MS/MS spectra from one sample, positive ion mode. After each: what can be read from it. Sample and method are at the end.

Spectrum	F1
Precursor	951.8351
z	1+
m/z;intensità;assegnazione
67.0550;29;C5H7+
69.0706;31;C5H9+
71.0865;33;C5H11+
74.0607;48;
81.0707;42;C6H9+
83.0862;37;C6H11+
85.1020;26;C6H13+
93.0702;13;C7H9+
95.0860;60;C7H11+
97.1017;30;C7H13+
109.1019;33;C8H13+
111.1174;16;C8H15+
121.1015;26;C9H13+
123.1172;19;C9H15+
135.1173;19;C10H15+
333.2791;16;
597.4830;14;
603.5365;16;
606.5557;11;
611.4966;15;
613.5143;10;
625.5239;34;
647.5990;40;
649.6172;14;C42H81O4+
669.5804;81;C42H78NaO4+
671.5989;14;
681.5787;17;
951.8373;999;C60H112NaO6+ (precursor)
Annotation: Ion formula probably C60H112NaO6+. RT 16.3 min.

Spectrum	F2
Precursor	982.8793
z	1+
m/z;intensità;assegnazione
69.0705;262;C5H9+
71.0861;351;C5H11+
79.0548;231;C6H7+
81.0705;695;C6H9+
83.0862;483;C6H11+
85.1017;194;C6H13+
91.0546;161;C7H7+
93.0703;375;C7H9+
95.0861;806;C7H11+
97.1017;381;C7H13+
107.0857;238;C8H11+
109.1017;582;C8H13+
111.1173;156;C8H15+
119.0859;192;C9H11+
121.1016;440;C9H13+
123.1170;255;C9H15+
135.1173;300;C10H15+
149.1326;205;C11H17+
161.1326;201;C12H17+
163.1477;151;
261.2219;211;C18H29O+
597.4844;267;
599.5027;474;
636.5950;198;C40H78NO4+
637.6047;168;
683.6010;500;C45H79O4+
685.6172;461;C45H81O4+
687.6303;999;C45H83O4+
Annotation: Level 3: TG 60:5 | C63H112O6 | [M+NH4]+. Sum composition; the individual chains are not resolved. RT 15.8 min.

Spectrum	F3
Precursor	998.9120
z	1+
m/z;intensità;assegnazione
69.0706;313;C5H9+
71.0863;480;C5H11+
79.0551;227;C6H7+
81.0705;835;C6H9+
83.0862;439;C6H11+
85.1016;334;C6H13+
93.0704;388;C7H9+
95.0862;911;C7H11+
97.1018;409;C7H13+
107.0859;267;C8H11+
109.1017;544;C8H13+
111.1175;205;C8H15+
119.0861;143;C9H11+
121.1017;534;C9H13+
123.1170;342;C9H15+
135.1173;336;C10H15+
137.1327;147;C10H17+
147.1172;144;C11H15+
149.1326;251;C11H17+
175.1477;145;
261.2218;437;C18H29O+
599.5041;722;C39H67O4+
601.5204;150;C39H69O4+
627.5356;268;C41H71O4+
675.6289;148;
699.6307;596;C46H83O4+
701.6415;530;
703.6587;999;
Annotation: triacylglycerol; TG 61:4; C64H116O6; [M+NH4]+. Only the total of carbons and double bonds is known. RT 16.4 min.

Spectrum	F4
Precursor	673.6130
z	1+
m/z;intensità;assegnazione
55.0550;164;C4H7+
57.0707;625;C4H9+
67.0550;597;C5H7+
69.0706;306;C5H9+
71.0862;497;C5H11+
79.0548;129;C6H7+
81.0705;830;C6H9+
83.0862;392;C6H11+
85.1019;308;C6H13+
91.0548;69;C7H7+
93.0705;211;C7H9+
95.0861;863;C7H11+
97.1018;341;C7H13+
105.0705;73;C8H9+
107.0860;135;C8H11+
109.1016;502;C8H13+
111.1172;145;C8H15+
121.1016;208;C9H13+
123.1172;303;C9H15+
133.1019;67;C10H13+
135.1171;169;C10H15+
137.1329;119;C10H17+
147.1174;68;C11H15+
149.1333;84;C11H17+
161.1327;67;C12H17+
163.1483;65;C12H19+
263.2365;117;
673.6131;999;C44H81O4+ (precursor)
Annotation: The ion is C44H81O4+. Class: Glycerolipids. Confidence 0.92. RT 15.9 min.

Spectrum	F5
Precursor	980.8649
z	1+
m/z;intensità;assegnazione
69.0704;134;C5H9+
71.0863;359;C5H11+
79.0548;136;C6H7+
81.0706;333;C6H9+
83.0862;257;C6H11+
85.1018;231;C6H13+
91.0547;152;C7H7+
93.0703;157;C7H9+
95.0862;422;C7H11+
97.1015;149;C7H13+
105.0704;98;C8H9+
109.1016;288;C8H13+
117.0701;94;C9H9+
119.0857;144;C9H11+
123.1170;150;C9H15+
129.0702;75;C10H9+
131.0855;149;C10H11+
133.1015;96;C10H13+
143.0854;109;C11H11+
145.1010;132;C11H13+
159.1171;102;C12H15+
171.1166;87;C13H15+
311.2366;123;
397.3656;81;
623.5059;210;C41H67O4+
635.5989;999;C41H79O4+
702.7004;77;
707.5924;202;
Annotation: Ion formula probably C63H114NO6+. RT 15.8 min.

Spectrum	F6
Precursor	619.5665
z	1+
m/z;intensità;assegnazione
55.0550;164;C4H7+
57.0707;568;C4H9+
67.0549;250;C5H7+
69.0706;367;C5H9+
71.0863;475;C5H11+
81.0705;489;C6H9+
83.0862;502;C6H11+
85.1018;299;C6H13+
93.0703;79;C7H9+
95.0861;597;C7H11+
97.1017;344;C7H13+
107.0860;71;C8H11+
109.1016;368;C8H13+
111.0807;35;C7H11O+
111.1173;152;C8H15+
121.1015;160;C9H13+
123.1174;181;C9H15+
125.1331;47;C9H17+
135.1170;179;C10H15+
137.1328;75;C10H17+
149.1328;94;C11H17+
151.1480;43;C11H19+
163.1494;39;C12H19+
214.9593;46;
214.9938;190;
215.0251;47;
275.2754;39;C20H35+
619.5665;999;C40H75O4+ (precursor)
Annotation: The ion is C40H75O4+. Class: Glycerolipids. Confidence 0.96. RT 16.0 min.

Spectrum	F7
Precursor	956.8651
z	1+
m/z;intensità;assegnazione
67.0549;386;C5H7+
69.0705;341;C5H9+
71.0861;375;C5H11+
79.0549;273;C6H7+
81.0705;692;C6H9+
83.0863;448;C6H11+
85.1017;314;C6H13+
91.0546;175;C7H7+
93.0706;460;C7H9+
95.0861;875;C7H11+
97.1018;440;C7H13+
107.0861;254;C8H11+
109.1018;579;C8H13+
111.1171;197;C8H15+
121.1017;483;C9H13+
123.1170;308;C9H15+
135.1171;351;C10H15+
149.1328;230;C11H17+
163.1481;141;C12H19+
215.1005;319;
215.1196;420;
215.1390;291;
261.2211;336;
573.4871;177;
599.5007;698;
657.5854;585;C43H77O4+
659.5914;141;
661.6147;999;C43H81O4+
Annotation: C61H114NO6+; most likely C61H110O6 as [M+NH4]+. No structure assigned. Confidence 0.97. RT 15.8 min.

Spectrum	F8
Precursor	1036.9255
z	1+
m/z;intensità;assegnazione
79.0550;297;C6H7+
81.0706;976;C6H9+
83.0862;603;C6H11+
85.1018;351;C6H13+
91.0549;309;C7H7+
93.0704;465;C7H9+
95.0861;999;C7H11+
97.1020;394;C7H13+
105.0703;192;C8H9+
107.0861;314;C8H11+
109.1015;445;C8H13+
111.1174;230;C8H15+
119.0860;293;C9H11+
121.1016;377;C9H13+
123.1172;246;C9H15+
131.0857;256;C10H11+
133.1011;186;C10H13+
135.1175;364;C10H15+
149.1334;206;C11H17+
261.2214;168;
661.6064;198;
689.6385;264;
690.6473;256;
691.6530;349;
703.5844;185;
737.6431;271;
739.6579;170;
741.6827;442;
Annotation: The ion is C67H122NO6+. Class: Glycerolipids. Confidence 0.99. RT 16.3 min.

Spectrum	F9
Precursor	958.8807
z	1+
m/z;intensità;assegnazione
67.0549;301;C5H7+
69.0706;258;C5H9+
71.0862;149;C5H11+
81.0704;436;C6H9+
83.0861;367;C6H11+
85.1016;86;C6H13+
93.0703;97;C7H9+
95.0861;515;C7H11+
97.1019;253;C7H13+
107.0859;99;C8H11+
109.1017;294;C8H13+
111.1171;171;C8H15+
121.1013;205;C9H13+
123.1166;176;C9H15+
135.1171;147;C10H15+
137.1317;88;
149.1329;100;C11H17+
215.0804;78;
215.1013;152;
215.1201;195;
215.1398;124;
265.2526;130;
575.5029;358;
603.5363;471;C39H71O4+
631.5675;138;C41H75O4+
659.5978;999;C43H79O4+
661.6132;421;
685.6162;241;C45H81O4+
Annotation: Lipid: TG 58:3 (C61H112O6, [M+NH4]+). RT 16.0 min.

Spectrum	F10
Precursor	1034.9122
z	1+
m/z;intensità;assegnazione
79.0548;130;C6H7+
81.0706;340;C6H9+
83.0862;238;C6H11+
85.1018;135;C6H13+
91.0548;191;C7H7+
93.0707;162;C7H9+
95.0860;404;C7H11+
97.1018;191;C7H13+
105.0706;96;C8H9+
107.0861;98;C8H11+
109.1016;256;C8H13+
111.1174;103;C8H15+
117.0707;89;C9H9+
119.0861;107;C9H11+
121.1020;145;C9H13+
123.1173;116;C9H15+
131.0862;138;C10H11+
135.1174;109;C10H15+
143.0862;82;C11H11+
159.1173;86;C12H15+
201.1638;84;C15H21+
293.2272;92;C22H29+
311.2368;74;
649.5153;89;
689.6461;999;C45H85O4+
703.5164;79;
703.6510;81;
735.6268;106;
Annotation: Ion formula probably C67H120NO6+. RT 16.3 min.

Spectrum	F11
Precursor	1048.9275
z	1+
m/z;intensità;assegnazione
79.0548;184;C6H7+
81.0705;459;C6H9+
83.0864;242;C6H11+
85.1018;164;C6H13+
91.0548;195;C7H7+
93.0704;210;C7H9+
95.0861;502;C7H11+
97.1017;306;C7H13+
105.0703;109;C8H9+
107.0862;99;C8H11+
109.1018;322;C8H13+
111.1169;103;C8H15+
117.0702;127;C9H9+
119.0859;146;C9H11+
121.1022;202;C9H13+
123.1171;165;C9H15+
131.0854;162;C10H11+
133.1015;136;C10H13+
135.1169;130;C10H15+
145.1013;154;C11H13+
157.1012;91;C12H13+
159.1171;106;C12H15+
173.1327;98;C13H17+
311.2366;104;
677.5475;115;
703.6608;999;C46H87O4+
705.5795;114;
721.6075;120;
Annotation: C68H122NO6+; most likely C68H118O6 as [M+NH4]+. No structure assigned. Confidence 0.99. RT 16.4 min.

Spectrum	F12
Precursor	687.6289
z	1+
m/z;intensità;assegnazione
55.0550;331;C4H7+
57.0706;335;C4H9+
67.0550;397;C5H7+
69.0706;698;C5H9+
71.0498;40;C4H7O+
71.0862;225;C5H11+
79.0548;70;C6H7+
81.0705;632;C6H9+
83.0862;695;C6H11+
85.1019;125;C6H13+
93.0704;141;C7H9+
95.0861;802;C7H11+
97.1017;564;C7H13+
107.0857;101;C8H11+
109.1017;430;C8H13+
111.1173;220;C8H15+
121.1017;260;C9H13+
123.1171;177;C9H15+
125.1328;65;C9H17+
135.1172;207;C10H15+
137.1326;71;C10H17+
149.1327;101;C11H17+
163.1485;48;C12H19+
247.2426;57;C18H31+
265.2524;131;
331.3370;59;C24H43+
349.3476;203;C24H45O+
687.6296;999;C45H83O4+ (precursor)
Annotation: The ion is C45H83O4+. Class: Glycerolipids. Confidence 0.93. RT 16.4 min.

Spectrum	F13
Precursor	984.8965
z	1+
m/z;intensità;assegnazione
69.0705;294;C5H9+
71.0862;319;C5H11+
79.0547;186;C6H7+
81.0705;633;C6H9+
83.0861;459;C6H11+
85.1016;312;C6H13+
91.0548;128;C7H7+
93.0704;304;C7H9+
95.0863;733;C7H11+
97.1016;344;C7H13+
105.0705;173;C8H9+
107.0858;274;C8H11+
109.1016;390;C8H13+
119.0863;148;C9H11+
121.1015;358;C9H13+
123.1172;270;C9H15+
135.1172;334;C10H15+
147.1169;121;C11H15+
161.1334;140;C12H17+
163.1484;121;C12H19+
261.2213;340;
599.5042;989;C39H67O4+
601.5256;159;
627.5372;169;C41H71O4+
685.6135;959;C45H81O4+
687.6306;602;C45H83O4+
689.6465;999;C45H85O4+
703.0514;125;
Annotation: triacylglycerol; TG 60:4; C63H114O6; [M+NH4]+. Only the total of carbons and double bonds is known. RT 16.2 min.

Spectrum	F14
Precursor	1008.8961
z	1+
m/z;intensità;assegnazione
71.0863;374;C5H11+
79.0548;246;C6H7+
81.0706;815;C6H9+
83.0860;599;C6H11+
85.1019;252;C6H13+
91.0549;250;C7H7+
93.0704;439;C7H9+
95.0860;999;C7H11+
97.1019;318;C7H13+
105.0707;294;C8H9+
107.0860;239;C8H11+
109.1014;463;C8H13+
111.1174;246;C8H15+
119.0859;309;C9H11+
121.1015;474;C9H13+
123.1176;245;C9H15+
133.1016;331;C10H13+
135.1173;277;C10H15+
145.1013;235;C11H13+
147.1171;327;C11H15+
161.1326;271;C12H17+
215.1472;472;
215.1669;477;C15H21N+•
215.1869;311;
661.6172;550;C43H81O4+
687.6303;429;C45H83O4+
709.6114;290;
713.6458;378;C47H85O4+
Annotation: [M+NH4]+ of TG 62:6, C65H114O6 (rule-based lipid annotation). Sum composition; the individual chains are not resolved. RT 15.9 min.

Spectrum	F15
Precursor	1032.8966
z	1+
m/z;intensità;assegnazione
79.0550;293;C6H7+
81.0706;776;C6H9+
83.0864;250;C6H11+
85.1019;281;C6H13+
91.0548;300;C7H7+
93.0705;383;C7H9+
95.0862;857;C7H11+
97.1019;247;C7H13+
105.0707;212;C8H9+
107.0861;228;C8H11+
109.1018;466;C8H13+
117.0703;221;C9H9+
119.0860;277;C9H11+
121.1017;254;C9H13+
123.1174;241;C9H15+
131.0860;263;C10H11+
133.1014;193;C10H13+
135.1174;162;C10H15+
145.1017;220;C11H13+
157.1014;155;C12H13+
159.1171;152;C12H15+
161.1337;174;C12H17+
293.2265;177;
425.3984;137;
647.5031;258;
687.6320;999;C45H83O4+
702.8027;215;
735.6233;191;
Annotation: Ion formula probably C67H118NO6+. RT 15.9 min.

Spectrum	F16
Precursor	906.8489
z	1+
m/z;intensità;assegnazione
64.9736;74;
67.0548;127;C5H7+
69.0706;229;C5H9+
71.0862;559;C5H11+
81.0706;500;C6H9+
83.0863;347;C6H11+
85.1018;367;C6H13+
95.0863;755;C7H11+
97.1018;320;C7H13+
109.1015;284;C8H13+
111.1172;134;C8H15+
119.0452;81;
121.1015;126;C9H13+
123.1175;314;C9H15+
135.1170;179;C10H15+
239.2368;131;
284.1726;82;
339.2917;84;C21H39O3+
549.4823;105;
551.5012;100;
579.5330;453;
583.2654;89;
605.5510;999;C39H73O4+
607.5641;500;
633.5840;635;C41H77O4+
692.6845;85;
696.9103;117;
701.8329;112;
Annotation: C57H112NO6+; most likely C57H108O6 as [M+NH4]+. No structure assigned. Confidence 0.95. RT 16.2 min.

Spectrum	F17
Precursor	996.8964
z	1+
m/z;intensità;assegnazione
69.0704;400;C5H9+
71.0863;672;C5H11+
79.0548;380;C6H7+
81.0706;876;C6H9+
83.0859;403;C6H11+
85.1020;525;C6H13+
91.0546;456;C7H7+
93.0702;455;C7H9+
95.0862;999;C7H11+
97.1016;470;C7H13+
105.0701;223;C8H9+
107.0861;254;C8H11+
109.1016;610;C8H13+
111.1174;232;C8H15+
117.0703;339;C9H9+
119.0858;326;C9H11+
121.1014;323;C9H13+
123.1168;304;C9H15+
131.0856;308;C10H11+
133.1009;318;C10H13+
135.1165;260;C10H15+
145.1015;239;C11H13+
147.1166;232;C11H15+
201.1630;269;
203.1795;305;C15H23+
649.6144;867;C42H81O4+
675.6297;497;C44H83O4+
677.6437;300;
Annotation: The ion is C64H118NO6+. Class: Glycerolipids. Confidence 0.99. RT 16.3 min.

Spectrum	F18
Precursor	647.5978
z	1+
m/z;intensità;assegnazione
55.0550;139;C4H7+
57.0707;465;C4H9+
60.9391;44;
67.0549;243;C5H7+
69.0706;318;C5H9+
71.0862;376;C5H11+
79.0548;49;C6H7+
81.0705;390;C6H9+
83.0862;367;C6H11+
85.1019;299;C6H13+
93.0704;57;C7H9+
95.0861;499;C7H11+
97.1018;332;C7H13+
107.0861;45;C8H11+
109.1017;304;C8H13+
111.1173;152;C8H15+
121.1017;167;C9H13+
123.1171;156;C9H15+
125.1326;54;C9H17+
135.1170;164;C10H15+
137.1328;70;C10H17+
149.1327;64;C11H17+
151.1479;47;C11H19+
163.1486;24;C12H19+
247.2433;39;C18H31+
265.2538;89;C18H33O+
309.3177;39;C21H41O+
647.5977;999;C42H79O4+ (precursor)
Annotation: Ion formula probably C42H79O4+. Confidence 0.72. RT 16.4 min.

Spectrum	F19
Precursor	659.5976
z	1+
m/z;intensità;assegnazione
55.0550;257;C4H7+
57.0707;248;C4H9+
67.0549;393;C5H7+
69.0706;618;C5H9+
71.0863;172;C5H11+
79.0551;90;C6H7+
81.0705;616;C6H9+
83.0862;660;C6H11+
85.1018;102;C6H13+
93.0704;162;C7H9+
95.0861;745;C7H11+
97.1017;486;C7H13+
107.0858;124;C8H11+
109.1017;424;C8H13+
111.1172;196;C8H15+
121.1015;290;C9H13+
123.1173;213;C9H15+
135.1170;288;C10H15+
137.1327;89;C10H17+
149.1327;163;C11H17+
163.1481;70;C12H19+
214.9650;80;
214.9843;65;
247.2432;58;C18H31+
265.2521;129;
303.3048;54;
321.3163;113;C22H41O+
659.5981;999;C43H79O4+ (precursor)
Annotation: The ion is C43H79O4+. Class: Glycerolipids. Confidence 0.99. RT 16.0 min.

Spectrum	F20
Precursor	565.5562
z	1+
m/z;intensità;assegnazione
55.0549;42;C4H7+
57.0343;276;C3H5O+
57.0706;999;C4H9+
67.0550;78;C5H7+
69.0706;102;C5H9+
71.0862;843;C5H11+
81.0705;194;C6H9+
83.0862;174;C6H11+
85.1018;574;C6H13+
95.0861;329;C7H11+
97.1016;148;C7H13+
99.1173;62;C7H15+
109.1016;188;C8H13+
111.1172;61;C8H15+
113.1327;24;
123.1170;93;C9H15+
137.1324;48;C10H17+
151.1480;26;
215.1385;144;
215.1653;62;C12H23O3+
239.2365;49;
282.2795;36;
310.3130;33;
425.8260;20;
Annotation: Formula C37H72O3 ([M+H]+), rings plus double bonds: 2. No structure assigned. RT 16.4 min.

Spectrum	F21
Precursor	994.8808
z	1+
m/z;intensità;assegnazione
69.0708;79;C5H9+
71.0863;260;C5H11+
79.0549;103;C6H7+
81.0707;259;C6H9+
83.0863;145;C6H11+
85.1018;267;C6H13+
91.0550;118;C7H7+
93.0707;123;C7H9+
95.0862;314;C7H11+
97.1019;170;C7H13+
105.0708;79;C8H9+
107.0860;62;C8H11+
109.1019;266;C8H13+
111.1173;76;C8H15+
117.0706;100;C9H9+
119.0861;102;C9H11+
123.1173;96;C9H15+
131.0859;140;C10H11+
157.1015;70;C12H13+
159.1168;64;C12H15+
171.1172;77;C13H15+
173.1335;63;C13H17+
201.1650;78;C15H21+
293.2284;80;C22H29+
623.5040;129;C41H67O4+
649.6140;999;C42H81O4+
693.5763;80;
721.6121;107;
Annotation: Level 3: TG 61:6 | C64H112O6 | [M+NH4]+. Only the total of carbons and double bonds is known. RT 16.0 min.

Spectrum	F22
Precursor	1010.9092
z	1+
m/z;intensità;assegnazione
71.0862;256;C5H11+
79.0548;221;C6H7+
81.0706;942;C6H9+
83.0863;524;C6H11+
85.1016;155;C6H13+
91.0550;131;C7H7+
93.0701;346;C7H9+
95.0860;999;C7H11+
97.1018;564;C7H13+
107.0858;193;C8H11+
109.1016;469;C8H13+
111.1171;238;C8H15+
119.0860;144;C9H11+
121.1014;532;C9H13+
123.1170;218;C9H15+
131.0858;212;C10H11+
133.1016;210;C10H13+
135.1170;345;C10H15+
145.1013;154;C11H13+
149.1325;199;C11H17+
261.2209;205;
265.2509;128;
599.5045;544;C39H67O4+
627.5333;206;
703.2863;209;
711.6260;674;
713.6415;263;
715.6588;611;
Annotation: C65H120NO6+; most likely C65H116O6 as [M+NH4]+. No structure assigned. Class: Glycerolipids. Confidence 0.95. RT 16.1 min.

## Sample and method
Species: Danio rerio
Mass spectrometer: Thermo Q Exactive HF-X Orbitrap
Time: 4 weeks
Material: muscle
Genotype: tango2 mutant
Method: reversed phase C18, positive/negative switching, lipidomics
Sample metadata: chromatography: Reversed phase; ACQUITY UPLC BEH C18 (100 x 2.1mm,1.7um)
Data set: Lipidomics of Tango2 Deficient and Wildtype Zebrafish Muscle Tissue
